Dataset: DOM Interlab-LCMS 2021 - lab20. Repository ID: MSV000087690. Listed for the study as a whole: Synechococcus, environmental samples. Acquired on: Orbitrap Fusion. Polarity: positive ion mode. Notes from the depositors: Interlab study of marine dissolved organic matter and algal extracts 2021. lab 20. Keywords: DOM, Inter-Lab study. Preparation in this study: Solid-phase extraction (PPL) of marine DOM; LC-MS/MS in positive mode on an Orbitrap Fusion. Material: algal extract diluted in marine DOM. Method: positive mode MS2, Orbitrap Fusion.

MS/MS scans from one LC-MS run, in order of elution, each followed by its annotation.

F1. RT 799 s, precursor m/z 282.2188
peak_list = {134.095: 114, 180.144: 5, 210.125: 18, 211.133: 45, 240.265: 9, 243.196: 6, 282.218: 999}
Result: Likely formula C20H27N ([M+H]+, ion C20H28N+).
Assigned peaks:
  282.218 = precursor
  211.133 = C15H17N+•
  210.125 = C15H16N+ (loss of C5H12)
  134.095 = C9H12N+
Structure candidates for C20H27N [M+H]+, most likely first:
  N-phenyl-4-(2,4,4-trimethylpentan-2-yl)aniline, CC(C)(C)CC(C)(C)c1ccc(Nc2ccccc2)cc1: 34%
  DBDPA, CC(C)(C)c1ccc(Nc2ccc(C(C)(C)C)cc2)cc1: 10%
  4-(2-methylheptan-2-yl)-N-phenylaniline, CCCCCC(C)(C)c1ccc(Nc2ccccc2)cc1: 6%
  something else: 50%

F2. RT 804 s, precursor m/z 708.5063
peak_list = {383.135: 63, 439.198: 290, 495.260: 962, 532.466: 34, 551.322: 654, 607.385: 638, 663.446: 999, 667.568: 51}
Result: Unassigned.

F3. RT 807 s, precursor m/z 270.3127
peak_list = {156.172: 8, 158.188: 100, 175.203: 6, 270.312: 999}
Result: Ion formula C18H40N+; adduct and structure open.
Assigned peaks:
  270.312 = precursor
  158.188 = C10H24N+
  156.172 = C10H22N+

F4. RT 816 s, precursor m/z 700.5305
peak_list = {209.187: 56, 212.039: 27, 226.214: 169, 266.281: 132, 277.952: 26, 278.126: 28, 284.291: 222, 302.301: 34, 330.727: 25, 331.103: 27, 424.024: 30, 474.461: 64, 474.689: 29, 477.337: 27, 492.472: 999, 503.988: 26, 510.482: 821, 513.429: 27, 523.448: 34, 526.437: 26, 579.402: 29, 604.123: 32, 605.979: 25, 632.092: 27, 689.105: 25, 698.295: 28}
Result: No annotation.

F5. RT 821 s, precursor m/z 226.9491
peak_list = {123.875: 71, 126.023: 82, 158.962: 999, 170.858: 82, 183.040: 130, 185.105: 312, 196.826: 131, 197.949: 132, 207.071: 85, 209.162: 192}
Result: No annotation.

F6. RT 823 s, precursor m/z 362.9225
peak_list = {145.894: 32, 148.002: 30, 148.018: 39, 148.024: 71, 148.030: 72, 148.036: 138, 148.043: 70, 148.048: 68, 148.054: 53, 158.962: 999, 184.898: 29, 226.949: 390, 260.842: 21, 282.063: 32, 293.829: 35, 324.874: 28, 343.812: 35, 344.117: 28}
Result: Unknown.

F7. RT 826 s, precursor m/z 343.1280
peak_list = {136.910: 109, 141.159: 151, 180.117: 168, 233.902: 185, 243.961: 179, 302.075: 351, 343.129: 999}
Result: Unassigned.

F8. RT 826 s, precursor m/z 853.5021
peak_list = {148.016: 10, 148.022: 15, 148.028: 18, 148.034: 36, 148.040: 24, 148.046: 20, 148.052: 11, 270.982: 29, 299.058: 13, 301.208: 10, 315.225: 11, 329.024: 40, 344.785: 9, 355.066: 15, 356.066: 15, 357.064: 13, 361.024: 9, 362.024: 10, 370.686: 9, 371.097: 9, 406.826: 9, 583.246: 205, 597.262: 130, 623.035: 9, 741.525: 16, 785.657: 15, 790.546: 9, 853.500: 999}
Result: Unknown.

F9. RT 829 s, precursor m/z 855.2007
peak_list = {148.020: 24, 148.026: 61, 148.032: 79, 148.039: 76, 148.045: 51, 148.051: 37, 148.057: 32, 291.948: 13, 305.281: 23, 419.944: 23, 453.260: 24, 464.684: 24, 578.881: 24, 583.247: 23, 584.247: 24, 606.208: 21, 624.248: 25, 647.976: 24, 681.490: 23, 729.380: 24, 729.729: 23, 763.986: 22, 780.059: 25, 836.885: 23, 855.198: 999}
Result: No confident match or formula.

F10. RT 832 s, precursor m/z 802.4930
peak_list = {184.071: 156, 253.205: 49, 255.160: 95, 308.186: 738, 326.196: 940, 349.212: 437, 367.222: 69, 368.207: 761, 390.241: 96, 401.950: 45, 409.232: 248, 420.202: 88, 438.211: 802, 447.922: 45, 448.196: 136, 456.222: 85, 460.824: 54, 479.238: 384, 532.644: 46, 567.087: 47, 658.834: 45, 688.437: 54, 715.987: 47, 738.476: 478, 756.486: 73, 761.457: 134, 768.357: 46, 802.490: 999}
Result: No confident match or formula.

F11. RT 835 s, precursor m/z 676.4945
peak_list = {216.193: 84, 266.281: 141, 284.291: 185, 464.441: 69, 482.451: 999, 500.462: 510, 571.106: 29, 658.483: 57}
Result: Likely formula C36H69NO10 ([M+H]+, ion C36H70NO10+).
Assigned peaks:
  658.483 = C36H68NO9+ (loss of H2O)
  500.462 = C30H62NO4+
  482.451 = C30H60NO3+
  464.441 = C30H58NO2+
  284.291 = C18H38NO+
  266.281 = C18H36N+
  216.193 = C12H26NO2+
Structure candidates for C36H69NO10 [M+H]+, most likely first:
  CCCCCCCCCCCCCCCC(O)C(COC1OC(C(=O)O)C(O)C(O)C1O)NC(=O)C(O)CCCCCCCCCC (in silico): 19%
  something else: 81%

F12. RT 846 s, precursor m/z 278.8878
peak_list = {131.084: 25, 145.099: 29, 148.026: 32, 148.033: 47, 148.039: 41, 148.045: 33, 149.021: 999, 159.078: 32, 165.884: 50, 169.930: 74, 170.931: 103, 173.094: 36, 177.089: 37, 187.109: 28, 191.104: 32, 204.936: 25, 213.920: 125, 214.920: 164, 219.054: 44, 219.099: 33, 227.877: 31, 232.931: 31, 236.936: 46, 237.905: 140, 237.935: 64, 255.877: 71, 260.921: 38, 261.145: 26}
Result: Unassigned.

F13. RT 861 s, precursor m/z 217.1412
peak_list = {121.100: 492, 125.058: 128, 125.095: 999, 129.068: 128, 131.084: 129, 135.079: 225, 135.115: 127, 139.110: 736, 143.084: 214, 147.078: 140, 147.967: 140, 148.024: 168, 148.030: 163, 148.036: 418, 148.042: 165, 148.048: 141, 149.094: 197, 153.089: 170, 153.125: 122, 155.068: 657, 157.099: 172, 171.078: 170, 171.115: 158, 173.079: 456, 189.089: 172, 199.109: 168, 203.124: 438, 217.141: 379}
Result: Likely formula C11H20O4 ([M+H]+, ion C11H21O4+).
Assigned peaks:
  217.141 = precursor
  203.124 = C10H19O4+ (loss of CH2)
  173.079 = C8H13O4+ (loss of C3H8)
  155.068 = C8H11O3+ (loss of C3H10O)
  153.125 = C10H17O+ (loss of CH2O2 + H2O)
  153.089 = C9H13O2+ (loss of C2H8O2)
  149.094 = C10H13O+ (loss of CH8O3)
  147.078 = C10H11O+ (loss of CH10O3)
  139.110 = C9H15O+ (loss of C2H6O3)
  135.115 = C10H15+ (loss of CH6O4)
  135.079 = C9H11O+ (loss of C2H10O3)
  131.084 = C10H11+ (loss of CH10O4)
  129.068 = C10H9+ (loss of CH12O4)
  125.095 = C8H13O+ (loss of C3H8O3)
  121.100 = C9H13+ (loss of C2H8O4)

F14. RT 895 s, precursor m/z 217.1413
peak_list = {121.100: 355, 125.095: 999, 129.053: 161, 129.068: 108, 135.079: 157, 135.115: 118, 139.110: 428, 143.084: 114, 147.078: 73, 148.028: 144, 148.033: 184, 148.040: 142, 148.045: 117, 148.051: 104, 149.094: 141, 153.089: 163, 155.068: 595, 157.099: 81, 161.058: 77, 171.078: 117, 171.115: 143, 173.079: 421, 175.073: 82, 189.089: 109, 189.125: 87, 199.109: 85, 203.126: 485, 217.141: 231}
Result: Likely formula C11H20O4 ([M+H]+, ion C11H21O4+).
Assigned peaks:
  217.141 = precursor
  203.126 = C10H19O4+ (loss of CH2)
  173.079 = C8H13O4+ (loss of C3H8)
  155.068 = C8H11O3+ (loss of C3H10O)
  153.089 = C9H13O2+ (loss of C2H8O2)
  149.094 = C10H13O+ (loss of CH8O3)
  147.078 = C10H11O+ (loss of CH10O3)
  139.110 = C9H15O+ (loss of C2H6O3)
  135.115 = C10H15+ (loss of CH6O4)
  135.079 = C9H11O+ (loss of C2H10O3)
  129.068 = C10H9+ (loss of CH12O4)
  129.053 = C6H9O3+ (loss of C5H12O)
  125.095 = C8H13O+ (loss of C3H8O3)
  121.100 = C9H13+ (loss of C2H8O4)
